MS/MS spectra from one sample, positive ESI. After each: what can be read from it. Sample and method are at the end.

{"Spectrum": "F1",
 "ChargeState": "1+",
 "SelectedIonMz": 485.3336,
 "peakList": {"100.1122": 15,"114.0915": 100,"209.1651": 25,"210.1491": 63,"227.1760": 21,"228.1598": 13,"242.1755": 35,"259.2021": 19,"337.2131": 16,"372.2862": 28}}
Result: Ion C24H45N4O6+, likely [M+H]+ of C24H44N4O6; structure open. RT 4.3 min.
Assigned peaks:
- 100.1122 C6H14N+
- 114.0915 C6H12NO+
- 209.1651 C12H21N2O+
- 210.1491 C12H20NO2+
- 227.1760 C12H23N2O2+
- 228.1598 C12H22NO3+
- 242.1755 C13H24NO3+
- 259.2021 C13H27N2O3+
- 337.2131 C18H29N2O4+
- 372.2862 C19H38N3O4+

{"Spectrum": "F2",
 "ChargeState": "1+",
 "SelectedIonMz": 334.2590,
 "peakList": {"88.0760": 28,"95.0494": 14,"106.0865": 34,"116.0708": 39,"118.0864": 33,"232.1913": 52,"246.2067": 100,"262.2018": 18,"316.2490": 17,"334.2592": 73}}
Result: Ion formula C17H36NO5+; adduct and structure open. RT 4.4 min.
Assigned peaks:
- 88.0760 C4H10NO+
- 95.0494 C6H7O+
- 106.0865 C4H12NO2+
- 116.0708 C5H10NO2+
- 118.0864 C5H12NO2+
- 232.1913 C12H26NO3+
- 246.2067 C13H28NO3+
- 262.2018 C13H28NO4+
- 316.2490 C17H34NO4+
- 334.2592 precursor

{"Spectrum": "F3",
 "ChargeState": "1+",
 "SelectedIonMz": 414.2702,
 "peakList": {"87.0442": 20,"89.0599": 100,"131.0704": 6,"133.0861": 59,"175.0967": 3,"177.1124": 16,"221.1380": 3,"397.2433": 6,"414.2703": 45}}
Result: Ion formula C18H40NO9+; adduct and structure open. Likely class: Organooxygen compounds. RT 4.4 min.
Structure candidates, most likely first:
- C=COCCOCCOCCOCCOCCOCCOCCOCCO as [M+NH4]+, p=45%
- NCCOCCOCCOCCOCCOCCOCCOCCOCCO as [M+H]+, p=21%
- CCCC(=O)OCCOCCOCCOCCOCCOCCOCCO as [M+NH4]+, p=4%
- none of these, p=30%
Assigned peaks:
- 87.0442 C4H7O2+
- 89.0599 C4H9O2+
- 131.0704 C6H11O3+
- 133.0861 C6H13O3+
- 177.1124 C8H17O4+
- 397.2433 C18H37O9+
- 414.2703 precursor

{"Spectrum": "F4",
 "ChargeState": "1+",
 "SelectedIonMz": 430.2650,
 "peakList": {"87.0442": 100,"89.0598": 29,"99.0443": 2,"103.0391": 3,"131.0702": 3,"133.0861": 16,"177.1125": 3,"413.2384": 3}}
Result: Ion C18H40NO10+, likely [M+NH4]+ of C18H36O10; structure open. RT 4.4 min.
Structure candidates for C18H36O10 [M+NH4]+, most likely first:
- CC(=O)OCCOCCOCCOCCOCCOCCOCCOCCO (in silico), p=19%
- OCCOCCOCCOC=COCCOCCOCCOCCOCCO, p=4%
- none of these, p=77%
Assigned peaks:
- 87.0442 C4H7O2+
- 89.0598 C4H9O2+
- 133.0861 C6H13O3+

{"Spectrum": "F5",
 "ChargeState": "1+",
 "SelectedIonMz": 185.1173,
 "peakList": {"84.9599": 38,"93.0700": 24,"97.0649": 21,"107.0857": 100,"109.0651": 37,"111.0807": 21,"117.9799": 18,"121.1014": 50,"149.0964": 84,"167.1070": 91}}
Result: Ion C10H17O3+, likely [M+H]+ of C10H16O3; structure open. RT 4.6 min.
Structure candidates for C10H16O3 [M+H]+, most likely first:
- 3-isopropenyl-6-oxoheptanoic acid, C=C(C)C(CCC(C)=O)CC(=O)O, p=16%
- CC(=O)CCCCC1CCC(=O)O1 (in silico), p=8%
- none of these, p=76%
Assigned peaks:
- 93.0700 C7H9+
- 97.0649 C6H9O+
- 107.0857 C8H11+
- 109.0651 C7H9O+
- 111.0807 C7H11O+
- 121.1014 C9H13+
- 149.0964 C10H13O+
- 167.1070 C10H15O2+

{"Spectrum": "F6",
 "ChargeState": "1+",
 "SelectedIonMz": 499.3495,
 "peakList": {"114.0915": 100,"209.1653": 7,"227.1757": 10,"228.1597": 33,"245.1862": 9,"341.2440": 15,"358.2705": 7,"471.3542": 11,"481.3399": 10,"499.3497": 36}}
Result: Ion C25H47N4O6+, likely [M+H]+ of C25H46N4O6; structure open. Likely class: Fatty Acyls. RT 4.6 min.
Structure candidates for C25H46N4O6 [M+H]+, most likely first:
- COC(=O)CCCCC(=O)NCCCCCC(=O)NCCCCCC(=O)NCCCCCC(N)=O (in silico), p=14%
- none of these, p=86%
Assigned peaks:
- 114.0915 C6H12NO+
- 209.1653 C12H21N2O+
- 227.1757 C12H23N2O2+
- 228.1597 C12H22NO3+
- 245.1862 C12H25N2O3+
- 341.2440 C18H33N2O4+
- 358.2705 C18H36N3O4+
- 471.3542 C24H47N4O5+
- 481.3399 C25H45N4O5+
- 499.3497 precursor

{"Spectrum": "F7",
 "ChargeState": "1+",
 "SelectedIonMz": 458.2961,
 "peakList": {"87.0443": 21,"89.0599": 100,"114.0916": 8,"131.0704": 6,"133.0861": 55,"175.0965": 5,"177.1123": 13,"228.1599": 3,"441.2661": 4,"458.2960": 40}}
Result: Ion formula C20H44NO10+; adduct and structure open. Likely class: Organooxygen compounds. RT 4.6 min.
Assigned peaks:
- 87.0443 C4H7O2+
- 89.0599 C4H9O2+
- 131.0704 C6H11O3+
- 133.0861 C6H13O3+
- 175.0965 C8H15O4+
- 177.1123 C8H17O4+
- 458.2960 precursor

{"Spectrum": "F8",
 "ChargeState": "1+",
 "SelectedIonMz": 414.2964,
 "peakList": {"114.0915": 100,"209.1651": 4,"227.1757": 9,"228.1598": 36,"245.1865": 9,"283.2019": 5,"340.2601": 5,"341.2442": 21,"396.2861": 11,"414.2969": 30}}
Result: Ion C21H40N3O5+, likely [M+H]+ of C21H39N3O5; structure open. Likely class: Fatty Acyls. RT 4.7 min.
Structure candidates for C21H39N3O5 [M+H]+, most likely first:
- CCC(=O)NCCCCCC(=O)NCCCCCC(=O)NCCCCCC(=O)O (in silico), p=19%
- none of these, p=81%
Assigned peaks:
- 114.0915 C6H12NO+
- 209.1651 C12H21N2O+
- 227.1757 C12H23N2O2+
- 228.1598 C12H22NO3+
- 245.1865 C12H25N2O3+
- 283.2019 C15H27N2O3+
- 340.2601 C18H34N3O3+
- 341.2442 C18H33N2O4+
- 396.2861 C21H38N3O4+
- 414.2969 precursor

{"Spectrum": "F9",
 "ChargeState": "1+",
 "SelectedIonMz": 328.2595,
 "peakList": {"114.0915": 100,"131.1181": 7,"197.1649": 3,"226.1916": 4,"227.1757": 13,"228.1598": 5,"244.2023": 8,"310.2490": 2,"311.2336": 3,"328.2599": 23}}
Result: Ion C17H34N3O3+, likely [M+H]+ of C17H33N3O3; structure open. Likely class: Fatty Acyls. RT 4.7 min.
Structure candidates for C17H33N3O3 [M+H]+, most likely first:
- CCCCC(=O)NCCCCCC(=O)NCCCCCC(N)=O (in silico), p=15%
- none of these, p=85%
Assigned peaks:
- 114.0915 C6H12NO+
- 131.1181 C6H15N2O+
- 227.1757 C12H23N2O2+
- 228.1598 C12H22NO3+
- 244.2023 C12H26N3O2+
- 328.2599 precursor

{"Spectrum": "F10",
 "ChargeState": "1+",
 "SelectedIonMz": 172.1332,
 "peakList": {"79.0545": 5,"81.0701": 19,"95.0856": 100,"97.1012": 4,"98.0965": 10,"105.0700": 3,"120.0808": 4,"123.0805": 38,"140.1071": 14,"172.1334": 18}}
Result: Ion formula C9H18NO2+; adduct and structure open. RT 4.7 min.
Assigned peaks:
- 79.0545 C6H7+
- 81.0701 C6H9+
- 95.0856 C7H11+
- 98.0965 C6H12N+
- 120.0808 C8H10N+
- 123.0805 C8H11O+
- 140.1071 C8H14NO+
- 172.1334 precursor

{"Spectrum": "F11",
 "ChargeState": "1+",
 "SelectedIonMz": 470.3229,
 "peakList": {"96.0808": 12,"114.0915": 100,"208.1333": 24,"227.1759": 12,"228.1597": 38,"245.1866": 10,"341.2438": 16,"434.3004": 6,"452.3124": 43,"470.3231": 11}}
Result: Ion formula probably C24H44N3O6+. RT 4.7 min.
Assigned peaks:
- 96.0808 C6H10N+
- 114.0915 C6H12NO+
- 208.1333 C12H18NO2+
- 227.1759 C12H23N2O2+
- 228.1597 C12H22NO3+
- 245.1866 C12H25N2O3+
- 341.2438 C18H33N2O4+
- 434.3004 C24H40N3O4+
- 452.3124 C24H42N3O5+
- 470.3231 precursor

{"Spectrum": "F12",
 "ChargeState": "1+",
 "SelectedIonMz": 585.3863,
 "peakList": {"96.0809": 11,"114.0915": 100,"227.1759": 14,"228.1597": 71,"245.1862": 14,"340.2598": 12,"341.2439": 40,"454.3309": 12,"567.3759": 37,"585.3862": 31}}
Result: Ion C29H53N4O8+, likely [M+H]+ of C29H52N4O8; structure open. RT 4.8 min.
Assigned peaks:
- 96.0809 C6H10N+
- 114.0915 C6H12NO+
- 227.1759 C12H23N2O2+
- 228.1597 C12H22NO3+
- 245.1862 C12H25N2O3+
- 340.2598 C18H34N3O3+
- 341.2439 C18H33N2O4+
- 567.3759 C29H51N4O7+
- 585.3862 precursor

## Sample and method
Source given for the study: Ocean Environmental Samples
Mass spectrometer: Q Exactive
Method: Q Exactive LC-MS
Data set: 220420 PlumesBlooms EnvMetabOrbi
Accession: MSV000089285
